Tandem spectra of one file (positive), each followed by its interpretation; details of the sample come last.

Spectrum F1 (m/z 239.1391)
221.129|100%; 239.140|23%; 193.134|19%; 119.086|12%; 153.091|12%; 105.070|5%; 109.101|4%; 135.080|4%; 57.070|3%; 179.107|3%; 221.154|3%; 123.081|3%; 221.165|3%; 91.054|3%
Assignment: Likely formula C12H18N2O3 ([M+H]+, ion C12H19N2O3+). Eluted at 11.4 min.
Peak assignments: 105.070 C8H9+; 109.101 C8H13+; 119.086 C9H11+; 135.080 C9H11O+; 153.091 C9H13O2+ (loss of C3H6N2O); 193.134 C11H17N2O+ (loss of CH2O2); 221.129 C12H17N2O2+ (loss of H2O); 239.140 C12H19N2O3+ (precursor)

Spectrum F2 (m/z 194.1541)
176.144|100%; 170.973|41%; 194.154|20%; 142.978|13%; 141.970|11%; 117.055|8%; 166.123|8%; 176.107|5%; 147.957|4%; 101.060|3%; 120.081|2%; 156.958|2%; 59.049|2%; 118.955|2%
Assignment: Likely formula C12H19NO ([M+H]+, ion C12H20NO+). Eluted at 11.3 min.
Peak assignments: 166.123 C10H16NO+ (loss of C2H4); 176.144 C12H18N+ (loss of H2O); 194.154 C12H20NO+ (precursor)

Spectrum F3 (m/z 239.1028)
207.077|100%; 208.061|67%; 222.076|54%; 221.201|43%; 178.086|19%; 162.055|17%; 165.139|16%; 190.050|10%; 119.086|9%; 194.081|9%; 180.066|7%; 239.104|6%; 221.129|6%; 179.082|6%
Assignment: Ion formula probably C11H15N2O4+. Eluted at 11.6 min.
Peak assignments: 119.086 C9H11+; 162.055 C9H8NO2+ (loss of C2H7NO2); 178.086 C10H12NO2+ (loss of CH3NO2); 179.082 C9H11N2O2+ (loss of C2H4O2); 180.066 C9H10NO3+ (loss of C2H5NO); 190.050 C10H8NO3+ (loss of CH7NO); 194.081 C10H12NO3+ (loss of CH3NO); 207.077 C10H11N2O3+ (loss of CH4O); 208.061 C10H10NO4+ (loss of CH5N); 222.076 C11H12NO4+ (loss of NH3); 239.104 C11H15N2O4+ (precursor)

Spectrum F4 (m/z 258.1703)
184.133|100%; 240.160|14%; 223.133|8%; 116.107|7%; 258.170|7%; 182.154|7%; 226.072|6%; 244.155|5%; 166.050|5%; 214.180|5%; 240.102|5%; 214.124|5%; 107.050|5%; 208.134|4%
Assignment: Likely formula C13H23NO4 ([M+H]+, ion C13H24NO4+). Eluted at 11.2 min.
Peak assignments: 107.050 C7H7O+; 116.107 C6H14NO+; 182.154 C11H20NO+ (loss of C2H4O3); 184.133 C10H18NO2+ (loss of C3H6O2); 208.134 C12H18NO2+ (loss of CH6O2); 214.180 C12H24NO2+ (loss of CO2); 223.133 C13H19O3+ (loss of H2O + NH3); 240.160 C13H22NO3+ (loss of H2O); 244.155 C12H22NO4+ (loss of CH2); 258.170 C13H24NO4+ (precursor)

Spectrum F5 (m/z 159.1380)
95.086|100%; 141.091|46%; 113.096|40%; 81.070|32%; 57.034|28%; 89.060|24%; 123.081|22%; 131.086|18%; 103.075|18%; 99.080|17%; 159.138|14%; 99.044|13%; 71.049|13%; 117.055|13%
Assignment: Likely formula C9H18O2 ([M+H]+, ion C9H19O2+). Eluted at 11.7 min.
Peak assignments: 57.034 C3H5O+; 71.049 C4H7O+ (loss of C5H12O); 81.070 C6H9+ (loss of C3H10O2); 95.086 C7H11+ (loss of C2H8O2); 99.080 C6H11O+ (loss of C3H8O); 103.075 C5H11O2+ (loss of C4H8); 113.096 C7H13O+ (loss of C2H6O); 159.138 C9H19O2+ (precursor)
Candidates for C9H18O2 [M+H]+, with the chance of each: 7-methyloctanoic acid, CC(C)CCCCCC(=O)O 3%; Perlargonic acid, CCCCCCCCC(=O)O 3%; 6-methyloctanoic acid, CCC(C)CCCCC(=O)O 3%; 4-Methyl-octanoic Acid, CCCCC(C)CCC(=O)O 3%; something else 88%

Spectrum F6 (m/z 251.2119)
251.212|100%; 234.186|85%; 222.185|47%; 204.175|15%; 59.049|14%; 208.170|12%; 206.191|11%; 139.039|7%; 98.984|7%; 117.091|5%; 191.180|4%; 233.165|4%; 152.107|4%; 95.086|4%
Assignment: Composition C15H27N2O+; not identified further. Eluted at 11.7 min.
Peak assignments: 59.049 C3H7O+; 95.086 C7H11+; 152.107 C9H14NO+ (loss of C6H13N); 191.180 C14H23+ (loss of CH4N2O); 204.175 C14H22N+ (loss of CH5NO); 206.191 C14H24N+ (loss of CH3NO); 208.170 C13H22NO+ (loss of C2H5N); 222.185 C14H24NO+ (loss of CH3N); 234.186 C15H24NO+ (loss of NH3); 251.212 C15H27N2O+ (precursor)

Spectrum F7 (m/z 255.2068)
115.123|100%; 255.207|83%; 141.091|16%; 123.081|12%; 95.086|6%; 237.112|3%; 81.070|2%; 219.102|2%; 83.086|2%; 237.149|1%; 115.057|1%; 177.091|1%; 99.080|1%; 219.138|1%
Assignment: Composition C14H27N2O2+; not identified further. Eluted at 11.6 min.
Peak assignments: 95.086 C7H11+; 115.123 C6H15N2+; 123.081 C8H11O+; 141.091 C8H13O2+; 255.207 C14H27N2O2+ (precursor)

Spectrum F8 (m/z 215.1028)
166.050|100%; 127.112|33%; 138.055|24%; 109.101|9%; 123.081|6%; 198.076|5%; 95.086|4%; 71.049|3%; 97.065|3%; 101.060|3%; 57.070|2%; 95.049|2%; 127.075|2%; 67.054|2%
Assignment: Likely formula C9H11NO4 ([M+NH4]+, ion C9H15N2O4+). Eluted at 11.7 min.
Peak assignments: 95.086 C7H11+; 109.101 C8H13+; 123.081 C8H11O+ (loss of CH4N2O3); 127.112 C8H15O+ (loss of CN2O3); 138.055 C7H8NO2+ (loss of C2H7NO2); 166.050 C8H8NO3+ (loss of CH7NO); 198.076 C9H12NO4+ (loss of NH3)

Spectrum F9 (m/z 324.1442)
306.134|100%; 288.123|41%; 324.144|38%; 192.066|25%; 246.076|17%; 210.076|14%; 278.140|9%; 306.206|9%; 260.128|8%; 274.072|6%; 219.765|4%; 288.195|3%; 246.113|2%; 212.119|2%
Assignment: Composition C16H22NO6+; not identified further. Eluted at 11.5 min.
Peak assignments: 192.066 C10H10NO3+; 210.076 C10H12NO4+; 246.076 C13H12NO4+ (loss of C3H10O2); 260.128 C15H18NO3+ (loss of CH2O2 + H2O); 278.140 C15H20NO4+ (loss of CH2O2); 288.123 C16H18NO4+ (loss of 2 H2O); 306.134 C16H20NO5+ (loss of H2O); 324.144 C16H22NO6+ (precursor)

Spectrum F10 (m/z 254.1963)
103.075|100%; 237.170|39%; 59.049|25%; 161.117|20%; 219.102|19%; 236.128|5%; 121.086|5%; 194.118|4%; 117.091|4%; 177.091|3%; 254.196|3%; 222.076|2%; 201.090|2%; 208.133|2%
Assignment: Likely formula C11H24O5 ([M+NH4]+, ion C11H28NO5+). Likely class: Organooxygen compounds. Eluted at 11.4 min.
Peak assignments: 59.049 C3H7O+; 103.075 C5H11O2+; 161.117 C8H17O3+ (loss of C3H11NO2); 237.170 C11H25O5+ (loss of NH3); 254.196 C11H28NO5+ (precursor)
Candidates for C11H24O5 [M+NH4]+, with the chance of each: CC(O)COC(C)COC(C)COCCO 28%; CC(CO)OCC(C)OCC(C)OCCO (in silico) 4%; something else 68%

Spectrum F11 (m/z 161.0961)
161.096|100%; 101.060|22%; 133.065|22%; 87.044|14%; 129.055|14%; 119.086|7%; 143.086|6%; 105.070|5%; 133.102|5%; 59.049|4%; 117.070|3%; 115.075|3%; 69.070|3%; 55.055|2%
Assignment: Composition C11H13O+; not identified further. Eluted at 11.2 min.
Peak assignments: 55.055 C4H7+; 59.049 C3H7O+; 69.070 C5H9+ (loss of C6H4O); 105.070 C8H9+ (loss of C3H4O); 117.070 C9H9+ (loss of C2H4O); 119.086 C9H11+ (loss of C2H2O); 133.065 C9H9O+ (loss of C2H4); 133.102 C10H13+ (loss of CO); 143.086 C11H11+ (loss of H2O); 161.096 C11H13O+ (precursor)

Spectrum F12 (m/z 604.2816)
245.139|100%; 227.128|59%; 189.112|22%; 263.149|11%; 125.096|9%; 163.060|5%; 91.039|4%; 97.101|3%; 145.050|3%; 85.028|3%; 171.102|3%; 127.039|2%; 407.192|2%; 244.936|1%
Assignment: Likely formula C24H42O16 ([M+NH4]+, ion C24H46NO16+). Eluted at 11.3 min.
Peak assignments: 125.096 C8H13O+; 163.060 C6H11O5+; 189.112 C9H17O4+; 227.128 C12H19O4+; 245.139 C12H21O5+; 263.149 C12H23O6+

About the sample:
Listed for the study as a whole: Synechococcus, environmental samples
Mass spectrometer: Q Exactive HF
Preparation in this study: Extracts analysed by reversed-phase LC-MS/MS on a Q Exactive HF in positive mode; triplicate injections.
This injection: method: positive mode LC-MS/MS, Q Exactive HF; material: algae extract
Data set: DOM Interlab-LCMS 2021 - Lab24
